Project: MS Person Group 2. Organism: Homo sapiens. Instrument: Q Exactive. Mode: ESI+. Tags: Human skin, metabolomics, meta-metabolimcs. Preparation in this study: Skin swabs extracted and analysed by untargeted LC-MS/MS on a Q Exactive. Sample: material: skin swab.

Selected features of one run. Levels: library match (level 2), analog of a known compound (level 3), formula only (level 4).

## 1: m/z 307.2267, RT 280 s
147.1168|999 = C11H15+
93.0703|980 = C7H9+
135.0804|939
153.0910|865 = C9H13O2+
289.2206|770
107.0859|741 = C8H11+
127.1118|643 = C8H15O+
119.0857|521 = C9H11+
207.1380|503 = C13H19O2+
189.1273|480 = C13H17O+
83.0861|460 = C6H11+
95.0860|454 = C7H11+
109.1015|428 = C8H13+
121.1013|400
Result: Ion C19H31O3+, likely [M+H]+ of C19H30O3; structure open.

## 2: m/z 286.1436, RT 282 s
201.0545|999 = C12H9O3+ (piece *C(=O)C=CC=Cc1ccc2c(c1)OCO2)
286.1434|773 = C17H20NO3+ (precursor)
135.0441|161 = C8H7O2+
202.0578|147
240.2320|76
112.0760|64 = C6H10NO+ (piece *C(=O)N1CCCCC1)
171.0441|48 = C11H7O2+
143.0491|40 = C10H7O+
115.0542|34 = C9H7+
173.0597|33 = C11H9O2+ (piece *C=CC=Cc1ccc2c(c1)OCO2)
84.0813|30 = C5H10N+ tetrahydropyridinium (piperidine type)
86.0968|27 = C5H12N+ (piece *N1CCCCC1)
81.0704|26
95.0860|25
Result: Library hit: Piperine; C17H19NO3; [M+H]+; O=C(C=CC=Cc1ccc2c(c1)OCO2)N1CCCCC1.

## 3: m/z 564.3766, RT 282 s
125.0962|999
387.2374|757 = C20H35O7+
189.1120|727 = C9H17O4+
97.1016|565 = C7H13+
369.2269|338
359.2425|307 = C19H35O6+
227.1275|268 = C12H19O4+
245.1380|254 = C12H21O5+
529.3376|249 = C28H49O9+
143.1067|218 = C8H15O2+
107.0858|216 = C8H11+
217.1431|215 = C11H21O4+
388.2407|194
83.0861|161 = C6H11+
Result: Ion C28H54NO10+, likely [M+NH4]+ of C28H50O10; structure open.

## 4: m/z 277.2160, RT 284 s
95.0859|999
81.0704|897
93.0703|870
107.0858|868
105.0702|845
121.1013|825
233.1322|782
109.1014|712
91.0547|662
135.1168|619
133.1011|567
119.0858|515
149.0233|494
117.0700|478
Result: Unknown.

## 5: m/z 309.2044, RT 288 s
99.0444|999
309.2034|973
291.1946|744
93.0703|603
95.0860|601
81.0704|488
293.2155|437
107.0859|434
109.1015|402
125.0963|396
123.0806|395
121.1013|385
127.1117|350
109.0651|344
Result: No confident match or formula.

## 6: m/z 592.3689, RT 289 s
189.1120|999 = C9H17O4+
227.1275|941 = C12H19O4+
125.0962|895
387.2373|648 = C20H35O7+
97.1016|570 = C7H13+
369.2267|485 = C20H33O6+
415.2321|359 = C21H35O8+
539.3210|296 = C29H47O9+
245.1381|279 = C12H21O5+
557.3314|253 = C29H49O10+
171.1014|216 = C9H15O3+
107.0858|187 = C8H11+
388.2406|168
153.0909|155 = C9H13O2+
Result: Ion C29H54NO11+, likely [M+NH4]+ of C29H50O11; structure open.

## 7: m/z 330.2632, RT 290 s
81.0704|999 = C6H9+
109.1014|853 = C8H13+
95.0859|770 = C7H11+
294.2785|744
173.1174|700 = C9H17O3+
93.0703|596 = C7H9+
277.2161|557 = C18H29O2+
107.0858|520 = C8H11+
83.0861|486 = C6H11+
125.0961|446
119.0857|423 = C9H11+
121.1014|402
155.1066|389 = C9H15O2+
123.1169|369 = C9H15+
Result: Ion C18H36NO4+, likely [M+NH4]+ of C18H32O4; structure open.

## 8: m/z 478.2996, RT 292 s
125.0962|999
227.1275|912 = C12H19O4+
245.1379|834 = C12H21O5+
189.1120|639 = C9H17O4+
443.2634|538 = C23H39O8+
273.1690|510 = C14H25O5+
97.1016|430 = C7H13+
107.0858|333 = C8H11+
217.1427|326 = C11H21O4+
184.0731|279 = C9H12O4+•
135.0804|241
153.0907|205 = C9H13O2+
93.0702|188 = C7H9+
109.1014|168 = C8H13+
Result: Ion C23H44NO9+, likely [M+NH4]+ of C23H40O9; structure open.
Ranked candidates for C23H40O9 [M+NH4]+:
CCOC(=O)CCCCCCCC(=O)OCC(O)COC(=O)CCCCCCCC(=O)O (in silico) 0.08
CCOC(=O)CCCCCCCC(=O)OCC(CO)OC(=O)CCCCCCCC(=O)O (in silico) 0.06
CCOC(=O)CCCCCCCC(=O)OC(CO)COC(=O)CCCCCCCC(=O)O (in silico) 0.03
something else 0.83

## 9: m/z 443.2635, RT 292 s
125.0962|999
97.1016|699 = C7H13+
107.0859|525 = C8H11+
443.2665|465 = C23H39O8+ (precursor)
81.0704|303 = C6H9+
189.1146|299
135.0804|284
227.1274|265 = C12H19O4+
93.0704|263 = C7H9+
99.0444|261 = C5H7O2+
153.0910|252 = C9H13O2+
83.0861|252 = C6H11+
217.1429|248 = C11H21O4+
133.1012|230 = C10H13+
Result: Ion formula C23H39O8+; adduct and structure open.

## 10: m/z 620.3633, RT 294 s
227.1274|999 = C12H19O4+
415.2320|563 = C21H35O8+
189.1119|536 = C9H17O4+
125.0961|525
397.2215|460 = C21H33O7+
97.1015|313 = C7H13+
153.0908|171 = C9H13O2+
567.3157|164 = C30H47O10+
171.1013|161 = C9H15O3+
416.2353|158
228.1308|150
585.3257|142 = C30H49O11+
245.1379|132 = C12H21O5+
398.2249|122
Result: Tentative composition C30H54NO12+.

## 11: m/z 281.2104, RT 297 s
281.2107|999 = C17H29O3+ (precursor)
263.2004|668 = C17H27O2+
151.1118|393 = C10H15O+
99.0808|351 = C6H11O+
95.0860|349 = C7H11+
109.1015|291 = C8H13+
81.0704|287 = C6H9+
107.0858|270 = C8H11+
93.0704|249 = C7H9+
137.0961|224 = C9H13O+
97.1015|205 = C7H13+
121.1013|179
83.0861|178 = C6H11+
95.0495|156 = C6H7O+
Result: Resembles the [M+H-H2O]+ spectrum of FA 18:3;O2 (m/z 293.2111); the precursor differs by -C. Ion formula C17H29O3+. The scaffold is a hypothesis.

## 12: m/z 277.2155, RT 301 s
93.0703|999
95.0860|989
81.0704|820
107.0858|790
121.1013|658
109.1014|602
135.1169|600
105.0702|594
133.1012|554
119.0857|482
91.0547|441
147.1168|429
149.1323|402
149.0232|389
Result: No annotation.

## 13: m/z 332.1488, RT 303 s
149.0596|999 = C9H9O2+ (piece *CCOC(=O)c1ccccc1)
150.0629|118
105.0338|113 = C7H5O+ benzoyl
Result: [M+NH4]+ of C18H18O5: Diethylene glycol dibenzoate, O=C(OCCOCCOC(=O)c1ccccc1)c1ccccc1.
Ranked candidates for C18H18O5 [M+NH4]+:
Diethylene glycol dibenzoate, O=C(OCCOCCOC(=O)c1ccccc1)c1ccccc1 0.97
something else 0.03

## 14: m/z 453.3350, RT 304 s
453.3364|999 = C30H45O3+ (precursor)
435.3257|325 = C30H43O2+
109.1015|236 = C8H13+
95.0860|227 = C7H11+
107.0858|221 = C8H11+
81.0704|212 = C6H9+
142.1225|202
93.0703|179 = C7H9+
121.1013|160
119.0858|153 = C9H11+
125.0963|147
133.1013|147 = C10H13+
135.1170|129 = C10H15+
436.3293|118
Result: Ion formula C30H45O3+; adduct and structure open.

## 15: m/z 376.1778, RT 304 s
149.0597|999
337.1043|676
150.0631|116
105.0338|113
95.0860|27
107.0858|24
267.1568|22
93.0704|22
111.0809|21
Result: No annotation.

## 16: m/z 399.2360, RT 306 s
109.1014|999 = C8H13+
125.0962|775
97.1016|699 = C7H13+
399.2386|646 = C21H35O7+ (precursor)
189.1119|608 = C9H17O4+
227.1273|457 = C12H19O4+
81.0705|353 = C6H9+
83.0861|330 = C6H11+
93.0703|298 = C7H9+
107.0859|288 = C8H11+
95.0860|275 = C7H11+
173.1193|226
119.0857|206 = C9H11+
111.0808|163 = C7H11O+
Result: Ion formula C21H35O7+; adduct and structure open. May be an in-source fragment.

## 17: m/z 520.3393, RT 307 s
184.0733|999 = C5H15NO4P+
104.1073|695 = C5H14NO+
149.0597|261 = C9H9O2+
520.3395|167 = C26H51NO7P+ (precursor)
86.0969|165 = C5H12N+
124.9999|72 = C2H6O4P+
185.0768|61
502.3290|56 = C26H49NO6P+
105.0338|42 = C7H5O+
105.1106|38
193.0857|34
150.0630|31
163.0751|23
503.3342|22
Result: Fragments are those of a lysophosphatidylcholine. Mass fits LPC 18:2, C26H50NO7P, as [M+H]+.

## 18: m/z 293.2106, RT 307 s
293.2108|999 = C18H29O3+ (precursor)
151.1117|228 = C10H15O+
95.0496|79 = C6H7O+
277.2160|73
95.0860|67 = C7H11+
81.0704|63 = C6H9+
275.2000|53 = C18H27O2+
93.0703|51 = C7H9+
99.0808|50 = C6H11O+
107.0859|46 = C8H11+
121.1013|43
165.1273|41 = C11H17O+
109.1014|41 = C8H13+
149.0960|37 = C10H13O+
Result: Ion formula C18H29O3+; adduct and structure open.

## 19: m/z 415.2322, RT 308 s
119.0858|999 = C9H11+
125.0963|514
201.1121|489 = C10H17O4+
107.0858|360 = C8H11+
97.1017|331 = C7H13+
95.0860|327 = C7H11+
111.0443|320 = C6H7O2+
93.0704|261 = C7H9+
189.1144|259
81.0705|256 = C6H9+
109.1015|249 = C8H13+
227.1273|228 = C12H19O4+
129.0548|224 = C6H9O3+
133.0647|203 = C9H9O+
Result: Tentative composition C21H35O8+.

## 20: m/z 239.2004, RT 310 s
95.0860|999 = C7H11+
81.0705|855 = C6H9+
109.1015|600 = C8H13+
97.1016|346 = C7H13+
203.1794|339 = C15H23+
123.1170|331 = C9H15+
83.0861|297 = C6H11+
121.1014|292
107.0858|266 = C8H11+
221.1899|251 = C15H25O+
99.0809|227 = C6H11O+
105.0338|216
93.0704|190 = C7H9+
193.1949|166 = C14H25+
Result: Ion formula C15H27O2+; adduct and structure open.

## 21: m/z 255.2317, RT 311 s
83.0861|999 = C6H11+
219.2105|940 = C16H27+
81.0704|835 = C6H9+
95.0860|832 = C7H11+
97.1016|826 = C7H13+
135.1168|813 = C10H15+
121.1013|742
149.1324|706
109.1014|536 = C8H13+
107.0858|535 = C8H11+
93.0703|509 = C7H9+
85.1017|468 = C6H13+
237.2210|456 = C16H29O+
97.0652|450 = C6H9O+
Result: Ion formula C16H31O2+; adduct and structure open.

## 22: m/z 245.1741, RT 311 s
125.0962|999
217.1433|802 = C11H21O4+
97.1016|719 = C7H13+
124.0871|517
107.0858|440 = C8H11+
135.0804|317
153.0909|276
229.1950|276
83.0861|204 = C6H11+
109.1015|182 = C8H13+
81.0705|178 = C6H9+
93.0703|155 = C7H9+
171.1379|142 = C10H19O2+
95.0860|137 = C7H11+
Result: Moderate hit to Diethyl azelate, CCOC(=O)CCCCCCCC(=O)OCC; C13H24O4 as [M+H]+. The formula is firmer than the structure.

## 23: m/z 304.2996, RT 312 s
304.2995|999 = C21H38N+ (precursor)
91.0546|498 = C7H7+
212.2370|283 = C14H30N+
213.2405|52
92.0580|42
Result: Benzododecinium, CCCCCCCCCCCC[N+](C)(C)Cc1ccccc1 or a close isomer (C21H38N, [M]+).
Ranked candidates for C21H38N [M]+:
Benzododecinium, CCCCCCCCCCCC[N+](C)(C)Cc1ccccc1 0.97
something else 0.03

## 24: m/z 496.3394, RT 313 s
184.0732|999 = C5H15NO4P+
104.1073|785 = C5H14NO+
496.3394|194 = C24H51NO7P+ (precursor)
86.0969|161 = C5H12N+
478.3288|70 = C24H49NO6P+
185.0767|67
124.9999|65 = C2H6O4P+
105.1106|46
95.0859|33
93.0703|27
313.2729|26
81.0705|25
109.1014|24
107.0857|24
Result: Level 3: LPC 16:0 | C24H50NO7P | [M+H]+.

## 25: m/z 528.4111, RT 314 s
89.0602|999 = C4H9O2+
133.0860|543 = C6H13O3+
85.1017|232 = C6H13+
177.1121|183 = C8H17O4+
121.0649|97 = C8H9O+
87.0446|90 = C4H7O2+
511.3849|86 = C26H55O9+
229.2161|74 = C14H29O2+
117.0912|60 = C6H13O2+
93.0703|53 = C7H9+
371.2270|45 = C16H35O9+
80.0550|44
134.0892|44
90.0635|43
Result: Ion C26H58NO9+, likely [M+NH4]+ of C26H54O9; structure open.
Ranked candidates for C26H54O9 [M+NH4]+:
CCCCCCCCCCOCCOCCOCCOCCOCCOCCOCCOCCO 0.46
CC(C)CCCCCCCOCCOCCOCCOCCOCCOCCOCCOCCO 0.05
something else 0.49

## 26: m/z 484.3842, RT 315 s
89.0602|999 = C4H9O2+
133.0860|546 = C6H13O3+
85.1017|239 = C6H13+
177.1121|175 = C8H17O4+
467.3604|129
313.2735|99
327.2007|85 = C14H31O8+
229.2160|73 = C14H29O2+
121.0650|71 = C8H9O+
87.0445|60 = C4H7O2+
95.0860|55 = C7H11+
83.0861|51 = C6H11+
93.0703|49 = C7H9+
273.2422|47
Result: Ion C24H54NO8+, likely [M+NH4]+ of C24H50O8; structure open. Class: Organooxygen compounds.
Ranked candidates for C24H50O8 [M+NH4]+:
CCCCCCCCCCOCCOCCOCCOCCOCCOCCOCCO 0.50
something else 0.50

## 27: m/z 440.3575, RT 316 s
89.0602|999 = C4H9O2+
133.0860|518 = C6H13O3+
85.1017|246 = C6H13+
423.3313|184 = C22H47O7+
177.1121|164 = C8H17O4+
283.1749|126 = C12H27O7+
229.2160|97 = C14H29O2+
424.3344|73
95.0860|67 = C7H11+
90.0635|61
81.0704|58 = C6H9+
83.0861|57 = C6H11+
109.1015|57 = C8H13+
107.0857|57 = C8H11+
Result: Ion C22H50NO7+, likely [M+NH4]+ of C22H46O7; structure open.
Ranked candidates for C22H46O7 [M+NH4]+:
CCCCCCCCCCOCCOCCOCCOCCOCCOCCO 0.45
CC(C)CCCCCCCOCCOCCOCCOCCOCCOCCO 0.06
something else 0.49

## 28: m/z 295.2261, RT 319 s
179.1429|999 = C12H19O+
277.2159|925 = C18H29O2+
93.0703|613 = C7H9+
81.0704|548 = C6H9+
99.0808|540 = C6H11O+
135.1168|512 = C10H15+
95.0860|469 = C7H11+
107.0858|459 = C8H11+
151.1117|457 = C10H15O+
121.1013|433
79.0548|334 = C6H7+
109.1014|291 = C8H13+
161.1323|271 = C12H17+
133.1012|270 = C10H13+
Result: Ion C18H31O3+, likely [M+H]+ of C18H30O3; structure open.

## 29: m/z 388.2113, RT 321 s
163.0753|999 = C10H11O2+
105.0338|262 = C7H5O+
164.0786|104
97.1015|70 = C7H13+
95.0860|66 = C7H11+
81.0705|57 = C6H9+
263.2373|55
109.1016|51 = C8H13+
107.0859|46 = C8H11+
93.0704|44 = C7H9+
121.1015|44
83.0860|40 = C6H11+
133.1010|36
111.0809|35
Result: Ion formula C22H30NO5+; adduct and structure open.

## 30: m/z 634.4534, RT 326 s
89.0602|999 = C4H9O2+
133.0860|697 = C6H13O3+
177.1121|219 = C8H17O4+
291.2314|213 = C19H31O2+
85.1017|200 = C6H13+
247.2054|155 = C17H27O+
539.4146|147
87.0446|143 = C4H7O2+
121.0649|137 = C8H9O+
165.0909|96 = C10H13O2+
556.4414|91
617.4259|82 = C33H61O10+
147.0803|80 = C10H11O+
131.0703|62 = C6H11O3+
Result: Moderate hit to Nonoxynol-9, CCCCCCCCCc1ccc(OCCOCCOCCOCCOCCOCCOCCOCCOCCO)cc1; C33H60O10 as [M+NH4]+. The formula is firmer than the structure.

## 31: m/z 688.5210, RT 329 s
89.0602|999 = C4H9O2+
133.0860|544 = C6H13O3+
177.1121|190 = C8H17O4+
85.1017|169 = C6H13+
87.0446|95 = C4H7O2+
117.0912|94 = C6H13O2+
257.2473|62 = C16H33O2+
90.0635|49
97.1016|39 = C7H13+
134.0893|39
301.2736|37 = C18H37O3+
221.1380|35 = C10H21O5+
671.4941|34 = C34H71O12+
111.1171|29 = C8H15+
Result: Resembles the [M+NH4]+ spectrum of Polidocanol (CCCCCCCCCCCCOCCOCCOCCOCCOCCOCCOCCOCCOCCO, m/z 600.4681); the precursor differs by +C4H8O2. Likely C34H70O12, observed as [M+NH4]+. Treat the relationship as a lead only.

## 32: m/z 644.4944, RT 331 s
89.0602|999 = C4H9O2+
133.0860|534 = C6H13O3+
177.1122|181 = C8H17O4+
85.1017|161 = C6H13+
117.0912|79 = C6H13O2+
87.0446|72 = C4H7O2+
257.2474|62 = C16H33O2+
90.0635|44
627.4687|41 = C32H67O11+
134.0893|40
97.1016|40 = C7H13+
221.1384|38 = C10H21O5+
301.2733|37 = C18H37O3+
111.1172|30 = C8H15+
Result: Level 3: related to the [M+NH4]+ ion of Polidocanol, CCCCCCCCCCCCOCCOCCOCCOCCOCCOCCOCCOCCOCCO, with +C2H4O (+44.0262 Da). So [M+NH4]+ of C32H66O11. The link is tentative.

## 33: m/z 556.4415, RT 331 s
89.0602|999 = C4H9O2+
133.0860|549 = C6H13O3+
177.1120|189 = C8H17O4+
85.1017|170 = C6H13+
539.4148|85 = C28H59O9+
257.2472|69 = C16H33O2+
117.0912|59 = C6H13O2+
371.2272|58 = C16H35O9+
87.0446|50 = C4H7O2+
90.0635|48
97.1016|42 = C7H13+
301.2735|41 = C18H37O3+
134.0893|39
540.4182|35
Result: Ion formula C28H62NO9+; adduct and structure open. Class: Organooxygen compounds.
